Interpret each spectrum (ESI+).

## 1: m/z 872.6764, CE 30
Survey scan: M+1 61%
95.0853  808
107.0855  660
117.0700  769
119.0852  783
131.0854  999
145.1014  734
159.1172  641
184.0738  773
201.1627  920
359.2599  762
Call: Level 4: C56H90NO6+. Retention time: 18.7 min.
Peak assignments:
  95.0853: C7H11+
  107.0855: C8H11+
  117.0700: C9H9+
  119.0852: C9H11+
  131.0854: C10H11+
  145.1014: C11H13+
  159.1172: C12H15+
  201.1627: C15H21+
  359.2599: C26H33N+•

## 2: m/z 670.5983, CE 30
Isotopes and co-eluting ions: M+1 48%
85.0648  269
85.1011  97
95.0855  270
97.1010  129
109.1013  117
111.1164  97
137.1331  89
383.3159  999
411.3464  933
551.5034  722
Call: Ion formula probably C40H80NO6+. Retention time: 18.8 min.
Peak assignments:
  85.0648: C5H9O+
  85.1011: C6H13+
  95.0855: C7H11+
  97.1010: C7H13+
  109.1013: C8H13+
  111.1164: C8H15+
  137.1331: C10H17+
  383.3159: C23H43O4+
  411.3464: C25H47O4+
  551.5034: C35H67O4+ loss of C5H13NO2

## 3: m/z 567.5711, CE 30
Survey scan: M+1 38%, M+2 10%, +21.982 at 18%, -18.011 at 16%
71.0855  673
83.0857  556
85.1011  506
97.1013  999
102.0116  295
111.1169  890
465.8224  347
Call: Ion C37H75O3+; neutral C37H74O3, RDBE 1; structure open. Retention time: 18.5 min.
Peak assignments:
  71.0855: C5H11+
  83.0857: C6H11+
  85.1011: C6H13+
  97.1013: C7H13+
  111.1169: C8H15+

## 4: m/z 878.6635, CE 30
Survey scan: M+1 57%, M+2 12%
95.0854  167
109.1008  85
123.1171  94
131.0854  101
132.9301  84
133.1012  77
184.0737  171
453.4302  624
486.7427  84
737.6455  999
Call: Composition C51H93NO8P+; not identified further. Likely class: Glycerophospholipids. (p = 0.99). Retention time: 18.6 min.
Peak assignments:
  95.0854: C7H11+
  109.1008: C8H13+
  123.1171: C9H15+
  131.0854: C10H11+
  133.1012: C10H13+
  184.0737: C5H15NO4P+
  453.4302: C29H57O3+

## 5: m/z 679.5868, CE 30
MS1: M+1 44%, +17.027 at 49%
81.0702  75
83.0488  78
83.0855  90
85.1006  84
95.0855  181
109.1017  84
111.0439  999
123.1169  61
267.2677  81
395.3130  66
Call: Ion formula probably C42H79O6+. (p = 0.88). Retention time: 18.4 min.
Ranked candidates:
  CCCCCCCCCCCCCCCCCC(=O)OC1COC2C(OC(=O)CCCCCCCCCCCCCCCCC)COC12 as [M+H]+ (18%)
  CCCCCCCCCCCCCCCCCC(=O)OCC1OCC(O)C(OC(=O)CCCCCCCCCCCCCCCCC)C1O as [M+H-H2O]+ (7%)
  CCCCCCCCCCCCCCCCCC(=O)OC(CO)C1OCC(O)C1OC(=O)CCCCCCCCCCCCCCCCC as [M+H-H2O]+ (5%)
  CC(C)CCCCCCCCCCCCCCC(=O)OC(CO)C1OCC(O)C1OC(=O)CCCCCCCCCCCCCCC(C)C as [M+H-H2O]+ (4%)
  other (66%)
Peak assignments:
  81.0702: C6H9+
  83.0488: C5H7O+
  83.0855: C6H11+
  85.1006: C6H13+
  95.0855: C7H11+
  109.1017: C8H13+
  111.0439: C6H7O2+
  123.1169: C9H15+
  267.2677: C18H35O+

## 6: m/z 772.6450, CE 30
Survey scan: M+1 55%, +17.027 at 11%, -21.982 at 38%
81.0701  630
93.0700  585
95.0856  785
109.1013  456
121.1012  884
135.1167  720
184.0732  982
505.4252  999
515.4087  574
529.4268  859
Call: [M+NH4]+ of TG 45:5, C48H82O6 (rule-based lipid annotation). Retention time: 18.9 min.
Peak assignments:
  81.0701: C6H9+
  93.0700: C7H9+
  95.0856: C7H11+
  109.1013: C8H13+
  121.1012: C9H13+
  135.1167: C10H15+
  505.4252: C32H57O4+
  515.4087: C33H55O4+

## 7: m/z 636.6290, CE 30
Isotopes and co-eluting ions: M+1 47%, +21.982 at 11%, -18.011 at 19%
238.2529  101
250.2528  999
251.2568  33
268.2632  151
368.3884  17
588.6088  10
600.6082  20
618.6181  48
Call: C41H82NO3+; most likely C41H81NO3 as [M+H]+. No structure assigned. (p = 1.00). Retention time: 18.8 min.
Peak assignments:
  238.2529: C16H32N+
  250.2528: C17H32N+
  268.2632: C17H34NO+
  618.6181: C41H80NO2+ loss of H2O

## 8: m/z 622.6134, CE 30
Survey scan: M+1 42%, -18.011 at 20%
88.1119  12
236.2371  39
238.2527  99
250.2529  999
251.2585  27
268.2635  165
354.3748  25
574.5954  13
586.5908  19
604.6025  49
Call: Composition C40H80NO3+; not identified further. (p = 1.00). Retention time: 18.3 min.
Peak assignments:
  238.2527: C16H32N+
  250.2529: C17H32N+
  268.2635: C17H34NO+
  604.6025: C40H78NO2+ loss of H2O

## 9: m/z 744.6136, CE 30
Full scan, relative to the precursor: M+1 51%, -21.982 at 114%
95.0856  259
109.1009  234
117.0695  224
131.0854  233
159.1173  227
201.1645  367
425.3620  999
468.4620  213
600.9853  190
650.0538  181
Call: C46H82NO6+; most likely C46H78O6 as [M+NH4]+. No structure assigned. (p = 1.00). Retention time: 18.5 min.
Peak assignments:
  95.0856: C7H11+
  109.1009: C8H13+
  117.0695: C9H9+
  131.0854: C10H11+
  159.1173: C12H15+
  425.3620: C26H49O4+

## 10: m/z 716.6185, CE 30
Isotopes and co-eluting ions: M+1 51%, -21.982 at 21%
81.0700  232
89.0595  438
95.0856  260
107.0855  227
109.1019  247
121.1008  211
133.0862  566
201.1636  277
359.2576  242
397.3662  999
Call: C45H82NO5+; most likely C45H78O5 as [M+NH4]+. No structure assigned. (p = 0.91). Retention time: 18.5 min.
Peak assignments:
  81.0700: C6H9+
  95.0856: C7H11+
  107.0855: C8H11+
  109.1019: C8H13+
  121.1008: C9H13+
  201.1636: C15H21+
  359.2576: C23H35O3+
  397.3662: C25H49O3+

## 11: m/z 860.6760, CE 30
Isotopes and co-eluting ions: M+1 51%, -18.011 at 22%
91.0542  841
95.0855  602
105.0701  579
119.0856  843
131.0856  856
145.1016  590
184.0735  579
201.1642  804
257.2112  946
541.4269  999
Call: Precursor ion composition C55H90NO6+; no structure assigned. Retention time: 18.9 min.
Peak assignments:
  91.0542: C7H7+
  95.0855: C7H11+
  105.0701: C8H9+
  119.0856: C9H11+
  131.0856: C10H11+
  145.1016: C11H13+
  184.0735: C9H12O4+•
  201.1642: C15H21+
  257.2112: C15H29O3+
  541.4269: C38H55NO+•

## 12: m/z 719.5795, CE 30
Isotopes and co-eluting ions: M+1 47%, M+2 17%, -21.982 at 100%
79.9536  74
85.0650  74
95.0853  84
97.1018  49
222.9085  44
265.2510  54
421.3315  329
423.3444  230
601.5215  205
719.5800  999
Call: C42H80NaO7+; most likely C42H80O7 as [M+Na]+. No structure assigned. Another ion of the same compound would help confirm this. (p = 0.91). Retention time: 18.4 min.
Peak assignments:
  85.0650: C5H9O+
  95.0853: C7H11+
  97.1018: C7H13+
  421.3315: C26H45O4+
  423.3444: C24H48NaO4+
  719.5800: precursor

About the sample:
Mass spectrometer: Thermo Orbitrap ID-X Tribrid
Method: positive mode lipidomics, C18
Run type: pooled QC
Run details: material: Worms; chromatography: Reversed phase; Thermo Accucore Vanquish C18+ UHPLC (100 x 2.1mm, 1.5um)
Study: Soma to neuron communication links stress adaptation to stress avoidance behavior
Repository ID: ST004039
